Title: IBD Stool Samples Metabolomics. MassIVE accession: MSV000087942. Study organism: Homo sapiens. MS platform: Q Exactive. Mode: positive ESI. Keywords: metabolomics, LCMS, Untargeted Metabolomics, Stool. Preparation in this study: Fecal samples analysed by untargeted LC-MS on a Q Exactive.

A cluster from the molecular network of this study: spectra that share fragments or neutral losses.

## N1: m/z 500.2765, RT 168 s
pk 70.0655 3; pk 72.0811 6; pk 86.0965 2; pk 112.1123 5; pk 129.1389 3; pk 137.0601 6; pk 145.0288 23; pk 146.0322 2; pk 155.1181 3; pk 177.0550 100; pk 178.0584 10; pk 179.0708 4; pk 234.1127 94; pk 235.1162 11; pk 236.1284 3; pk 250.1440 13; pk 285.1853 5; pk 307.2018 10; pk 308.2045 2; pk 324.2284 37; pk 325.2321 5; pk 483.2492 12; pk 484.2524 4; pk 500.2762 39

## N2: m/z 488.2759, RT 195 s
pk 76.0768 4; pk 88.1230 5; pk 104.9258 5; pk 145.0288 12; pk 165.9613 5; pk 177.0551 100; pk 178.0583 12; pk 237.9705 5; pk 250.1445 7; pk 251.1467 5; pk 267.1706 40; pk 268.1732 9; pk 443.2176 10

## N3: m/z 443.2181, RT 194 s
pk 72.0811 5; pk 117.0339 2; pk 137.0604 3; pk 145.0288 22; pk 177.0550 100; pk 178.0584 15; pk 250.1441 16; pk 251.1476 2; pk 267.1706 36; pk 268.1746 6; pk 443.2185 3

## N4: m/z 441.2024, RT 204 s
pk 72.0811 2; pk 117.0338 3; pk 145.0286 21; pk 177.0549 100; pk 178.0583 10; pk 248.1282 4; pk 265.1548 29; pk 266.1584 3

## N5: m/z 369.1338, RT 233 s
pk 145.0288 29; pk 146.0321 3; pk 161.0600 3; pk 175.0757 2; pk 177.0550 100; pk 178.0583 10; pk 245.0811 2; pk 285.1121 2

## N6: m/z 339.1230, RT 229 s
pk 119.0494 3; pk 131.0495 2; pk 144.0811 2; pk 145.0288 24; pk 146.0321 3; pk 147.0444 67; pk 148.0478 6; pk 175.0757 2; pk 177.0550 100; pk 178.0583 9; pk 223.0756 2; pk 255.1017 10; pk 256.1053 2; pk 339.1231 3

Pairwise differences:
N3 to N2: +45.0578, +C2H7N
N4 to N3: +2.0157, +H2
N5 to N3: +74.0844, +C3H10N2
N3 to N1: +57.0583, +C3H7N
N6 to N5: +30.0108, +CH2O

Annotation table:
N2: Phe-C4:0, CCCC(=O)NC(Cc1ccccc1)C(=O)O or a close isomer (C13H17NO3, [2M+NH4]+). Class: Carboxylic acids and derivatives. Another ion of the same compound would help confirm this. (p = 0.92)
N3: Main product ions: 267.1706 C14H23N2O3+, 250.1441 C14H20NO3+, 177.0550 C10H9O3+, 145.0288 C9H5O2+. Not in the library, but it fragments like Diferuloyl putrescine (COc1cc(C=CC(=O)NCCCCNC(=O)C=Cc2ccc(O)c(OC)c2)ccc1O) offset by +2.0157 = +H2. Ion C24H31N2O6+, neutral C24H30N2O6. Suggests two more hydrogens (a reduced form). The link is tentative.
N4: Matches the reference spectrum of Diferuloyl putrescine. Formula C24H28N2O6, ion [M+H]+, structure COc1cc(C=CC(=O)NCCCCNC(=O)C=Cc2ccc(O)c(OC)c2)ccc1O. Class: Benzenoids / Phenols.
N5: Diagnostic: 177.0550 feruloyl acylium. Putatively curcumin (C21H20O6, [M+H]+): O(C)c1cc(C=CC(=O)CC(=O)C=Cc2ccc(O)c(OC)c2)ccc1O The spectrum does not separate it from COc1cc(C=CC(=O)C=C(O)C=Cc2ccc(O)c(OC)c2)ccc1O. (Phenylpropanoids and polyketides / Diarylheptanoids)
N1: Main product ions: 324.2284 C17H30N3O3+, 234.1127 C13H16NO3+, 177.0550 C10H9O3+. Ion formula C27H38N3O6+; adduct and structure open. (p = 1.00)
N6: Assigned ions: 255.1017 C16H15O3+, 177.0550 C10H9O3+, 147.0444 C9H7O2+, 145.0288 C9H5O2+. [M+H]+, C20H18O5, COc1cc(C=CC(=O)CC(=O)C=Cc2ccc(O)cc2)ccc1O, Demethoxycurcumin [level 2]. Compound class: Diarylheptanoids.
